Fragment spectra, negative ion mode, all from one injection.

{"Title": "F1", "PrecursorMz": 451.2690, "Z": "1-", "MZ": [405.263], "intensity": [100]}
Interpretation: The ion is C25H39O7-. Likely class: Steroids and steroid derivatives. Retention 4.5 min. Energy setting: 30.
Annotated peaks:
  405.263 C24H37O5- loss of CH2O2

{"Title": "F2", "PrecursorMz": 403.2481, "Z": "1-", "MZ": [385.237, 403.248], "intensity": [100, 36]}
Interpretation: Likely formula C24H36O5 ([M-H]-, ion C24H35O5-). Retention 4.5 min. Energy setting: 30.
Annotated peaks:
  385.237 C24H33O4- loss of H2O
  403.248 C24H35O5- (precursor)

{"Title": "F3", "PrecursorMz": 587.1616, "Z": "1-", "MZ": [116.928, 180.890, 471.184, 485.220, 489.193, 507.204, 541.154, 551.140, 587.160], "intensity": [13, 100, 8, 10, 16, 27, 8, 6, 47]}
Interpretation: Unassigned. Retention 4.5 min. Energy setting: 30.

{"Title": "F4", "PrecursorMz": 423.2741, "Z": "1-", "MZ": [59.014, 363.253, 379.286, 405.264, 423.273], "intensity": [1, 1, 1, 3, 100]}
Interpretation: The ion is C24H39O6-. Retention 4.5 min. Energy setting: 30.
Annotated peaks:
  59.014 C2H3O2-
  363.253 C22H35O4- loss of C2H4O2
  379.286 C23H39O4- loss of CO2
  405.264 C24H37O5- loss of H2O
  423.273 C24H39O6- (precursor)

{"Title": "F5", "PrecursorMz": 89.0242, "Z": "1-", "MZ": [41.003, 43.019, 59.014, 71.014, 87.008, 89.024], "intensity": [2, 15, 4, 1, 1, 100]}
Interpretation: The ion is C3H5O3-. May be an in-source fragment. Retention 4.5 min. Energy setting: 30.
Annotated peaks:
  41.003 C2HO- loss of CH4O2
  43.019 C2H3O- loss of CH2O2
  59.014 C2H3O2- loss of CH2O
  71.014 C3H3O2- loss of H2O
  89.024 C3H5O3- (precursor)

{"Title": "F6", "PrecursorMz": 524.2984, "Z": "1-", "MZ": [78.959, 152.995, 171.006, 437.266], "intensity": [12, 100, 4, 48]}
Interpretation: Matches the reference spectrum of LPS 18:0: C24H48NO9P, ion [M-H]-. (lysophosphatidylserine). Retention 4.5 min. Energy setting: 30.
Annotated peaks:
  78.959 O3P-
  152.995 C3H6O5P-
  171.006 C3H8O6P-
  437.266 C21H42O7P- loss of C3H5NO2

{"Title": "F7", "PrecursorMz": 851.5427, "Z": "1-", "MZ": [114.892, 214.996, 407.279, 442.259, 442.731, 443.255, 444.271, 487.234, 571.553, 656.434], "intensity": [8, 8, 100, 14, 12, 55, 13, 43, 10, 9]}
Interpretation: The ion is C48H80ClO10-. This ion alone may not settle the call. Retention 4.5 min. Energy setting: 30.
Annotated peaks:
  214.996 C5H8ClO7-
  407.279 C24H39O5-
  443.255 C24H40ClO5-
  444.271 C23H40O8-•

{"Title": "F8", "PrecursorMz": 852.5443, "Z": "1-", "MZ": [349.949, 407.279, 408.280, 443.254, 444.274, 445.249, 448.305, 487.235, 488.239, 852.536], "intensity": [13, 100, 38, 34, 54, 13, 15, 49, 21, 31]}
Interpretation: No annotation. Retention 4.6 min. Energy setting: 30.

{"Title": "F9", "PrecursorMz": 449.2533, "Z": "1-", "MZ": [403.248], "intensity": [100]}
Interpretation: The ion is C25H37O7-. Likely class: Steroids and steroid derivatives. Retention 4.6 min. Energy setting: 30.
Annotated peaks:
  403.248 C24H35O5- loss of CH2O2

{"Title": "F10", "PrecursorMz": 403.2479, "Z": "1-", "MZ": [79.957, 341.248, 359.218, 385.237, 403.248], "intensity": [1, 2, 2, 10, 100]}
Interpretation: Likely formula C24H36O5 ([M-H]-, ion C24H35O5-). Retention 4.6 min. Energy setting: 30.
Annotated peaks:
  341.248 C23H33O2- loss of CH2O3
  385.237 C24H33O4- loss of H2O
  403.248 C24H35O5- (precursor)
Possible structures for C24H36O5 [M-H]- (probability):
  0.10 7alpha,12alpha-dihydroxy-3-oxochol-4-en-24-oate, CC(CCC(=O)O)C1CCC2C3C(O)CC4=CC(=O)CCC4(C)C3CC(O)C12C
  0.10 C=C1C(=CC=C2CCCC3(C)C2CCC3C(C)CC(O)C(=O)O)CC(O)CC1O
  0.08 3alpha,11-Dihydroxy-12-oxo-5beta-chol-9(11)-en-24-oic Acid, CC(CCC(=O)O)C1CCC2C3CCC4CC(O)CCC4(C)C3=C(O)C(=O)C12C
  0.07 CC(CCC(=O)O)C1CC(=O)C2=C3CCC4CC(O)CCC4(C)C3CC(O)C21C
  0.05 3alpha-Hydroxy-1,7-dioxo-5beta-cholan-24-oic Acid, CC(CCC(=O)O)C1CCC2C3C(=O)CC4CC(O)CC(=O)C4(C)C3CCC12C
  0.60 something else

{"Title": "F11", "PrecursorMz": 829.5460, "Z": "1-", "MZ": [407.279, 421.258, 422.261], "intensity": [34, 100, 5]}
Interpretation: No confident match or formula. Retention 4.6 min. Energy setting: 30.

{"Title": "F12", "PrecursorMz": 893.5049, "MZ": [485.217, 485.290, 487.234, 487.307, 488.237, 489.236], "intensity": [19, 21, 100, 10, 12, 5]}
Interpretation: Not annotated. Retention 4.6 min. Energy setting: 30.

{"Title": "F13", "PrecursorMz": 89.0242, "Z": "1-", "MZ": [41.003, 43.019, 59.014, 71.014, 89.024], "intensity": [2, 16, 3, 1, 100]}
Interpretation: The ion is C3H5O3-. Retention 4.6 min. Energy setting: 30.
Annotated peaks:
  41.003 C2HO- loss of CH4O2
  43.019 C2H3O- loss of CH2O2
  59.014 C2H3O2- loss of CH2O
  71.014 C3H3O2- loss of H2O
  89.024 C3H5O3- (precursor)

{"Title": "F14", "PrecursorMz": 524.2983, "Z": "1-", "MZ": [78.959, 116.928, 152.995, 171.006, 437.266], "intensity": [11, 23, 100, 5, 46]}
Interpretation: LPS 18:0, C24H48NO9P, [M-H]- (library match). (lysophosphatidylserine). Retention 4.6 min. Energy setting: 30.
Annotated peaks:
  78.959 O3P-
  152.995 C3H6O5P-
  171.006 C3H8O6P-
  437.266 C21H42O7P- loss of C3H5NO2

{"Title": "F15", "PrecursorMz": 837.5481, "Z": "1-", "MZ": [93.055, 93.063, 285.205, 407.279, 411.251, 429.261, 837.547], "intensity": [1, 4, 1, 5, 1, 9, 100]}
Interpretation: The ion is C48H78NaO10-. This ion alone may not settle the call. Retention 4.6 min. Energy setting: 30.
Annotated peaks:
  93.055 C3H9O3-
  285.205 C14H30NaO4-
  407.279 C24H39O5-
  411.251 C24H36NaO4-
  429.261 C24H38NaO5-
  837.547 C48H78NaO10- (precursor)

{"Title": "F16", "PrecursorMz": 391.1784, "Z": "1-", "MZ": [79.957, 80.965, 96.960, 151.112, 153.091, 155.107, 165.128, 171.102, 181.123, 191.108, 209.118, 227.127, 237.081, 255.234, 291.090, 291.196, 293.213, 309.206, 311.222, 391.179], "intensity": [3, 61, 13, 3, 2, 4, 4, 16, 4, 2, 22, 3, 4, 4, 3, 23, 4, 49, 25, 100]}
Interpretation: Likely formula C18H32O7S ([M-H]-, ion C18H31O7S-). Retention 4.6 min. Energy setting: 30.
Annotated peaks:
  80.965 HO3S-
  96.960 HO4S-
  151.112 C10H15O-
  153.091 C9H13O2-
  155.107 C9H15O2-
  165.128 C11H17O-
  171.102 C9H15O3-
  181.123 C11H17O2-
  209.118 C12H17O3-
  237.081 C9H17O5S-
  291.090 C12H19O6S-
  291.196 C18H27O3- loss of H4O4S
  309.206 C18H29O4- loss of H2O3S
  311.222 C18H31O4- loss of SO3
  391.179 C18H31O7S- (precursor)

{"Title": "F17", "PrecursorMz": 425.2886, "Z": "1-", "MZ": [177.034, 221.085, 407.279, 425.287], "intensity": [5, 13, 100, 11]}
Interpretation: Unassigned. Retention 4.6 min. Energy setting: 30.

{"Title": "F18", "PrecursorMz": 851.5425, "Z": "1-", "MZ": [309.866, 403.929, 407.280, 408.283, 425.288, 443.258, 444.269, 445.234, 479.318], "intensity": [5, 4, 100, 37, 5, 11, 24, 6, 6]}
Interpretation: The ion is C48H80ClO10-. This ion alone may not settle the call. Retention 4.6 min. Energy setting: 30.
Annotated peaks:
  407.280 C24H39O5-
  443.258 C30H35O3-
  445.234 C23H38ClO6-

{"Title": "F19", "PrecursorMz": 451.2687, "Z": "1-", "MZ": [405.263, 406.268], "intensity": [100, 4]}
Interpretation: The ion is C25H39O7-. Likely class: Steroids and steroid derivatives. Retention 4.6 min. Energy setting: 30.
Annotated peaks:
  405.263 C24H37O5- loss of CH2O2

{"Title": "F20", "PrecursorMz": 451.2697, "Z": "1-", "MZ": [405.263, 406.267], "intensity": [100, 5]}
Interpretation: The ion is C25H39O7-. Likely class: Steroids and steroid derivatives. Retention 4.6 min. Energy setting: 30.
Annotated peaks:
  405.263 C24H37O5- loss of CH2O2

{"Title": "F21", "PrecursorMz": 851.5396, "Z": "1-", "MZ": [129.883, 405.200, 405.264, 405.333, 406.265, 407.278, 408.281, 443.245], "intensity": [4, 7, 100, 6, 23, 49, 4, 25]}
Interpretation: The ion is C48H80ClO10-. This ion alone may not settle the call. Retention 4.7 min. Energy setting: 30.
Annotated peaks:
  405.264 C24H37O5-

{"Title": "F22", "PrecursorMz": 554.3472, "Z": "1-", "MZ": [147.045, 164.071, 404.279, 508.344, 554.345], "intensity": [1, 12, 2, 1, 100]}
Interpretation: The ion is C33H48NO6-. Likely class: Steroids and steroid derivatives. Retention 4.7 min. Energy setting: 30.
Annotated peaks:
  147.045 C9H7O2-
  164.071 C9H10NO2-
  404.279 C24H38NO4-
  554.345 C33H48NO6- (precursor)

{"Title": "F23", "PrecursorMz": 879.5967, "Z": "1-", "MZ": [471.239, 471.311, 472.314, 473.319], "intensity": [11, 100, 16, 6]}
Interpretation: Unknown. Retention 4.7 min. Energy setting: 30.

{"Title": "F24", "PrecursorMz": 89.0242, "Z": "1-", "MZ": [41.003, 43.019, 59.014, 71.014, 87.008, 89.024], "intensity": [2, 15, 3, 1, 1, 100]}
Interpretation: The ion is C3H5O3-. May be an in-source fragment. Retention 4.7 min. Energy setting: 30.
Annotated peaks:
  41.003 C2HO- loss of CH4O2
  43.019 C2H3O- loss of CH2O2
  59.014 C2H3O2- loss of CH2O
  71.014 C3H3O2- loss of H2O
  89.024 C3H5O3- (precursor)

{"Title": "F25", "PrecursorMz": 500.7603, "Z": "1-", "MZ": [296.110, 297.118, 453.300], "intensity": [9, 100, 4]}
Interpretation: Not annotated. Retention 4.7 min. Energy setting: 30.

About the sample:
Organism or sample type: Mus musculus
Mass spectrometer: Thermo Orbitrap Exploris 120
Study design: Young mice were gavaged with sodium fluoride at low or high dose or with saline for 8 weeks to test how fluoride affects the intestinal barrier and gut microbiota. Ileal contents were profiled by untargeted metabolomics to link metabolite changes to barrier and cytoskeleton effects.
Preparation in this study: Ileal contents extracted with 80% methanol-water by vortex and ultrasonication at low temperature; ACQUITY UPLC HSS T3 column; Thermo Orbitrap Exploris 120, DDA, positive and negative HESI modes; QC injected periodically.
Material: ileal contents
Dose: 12 mg/kg
Strain: C57BL/6J
Time: 8 weeks
Treatment: sodium fluoride (gavage)
Extract: 80% methanol-water
Title: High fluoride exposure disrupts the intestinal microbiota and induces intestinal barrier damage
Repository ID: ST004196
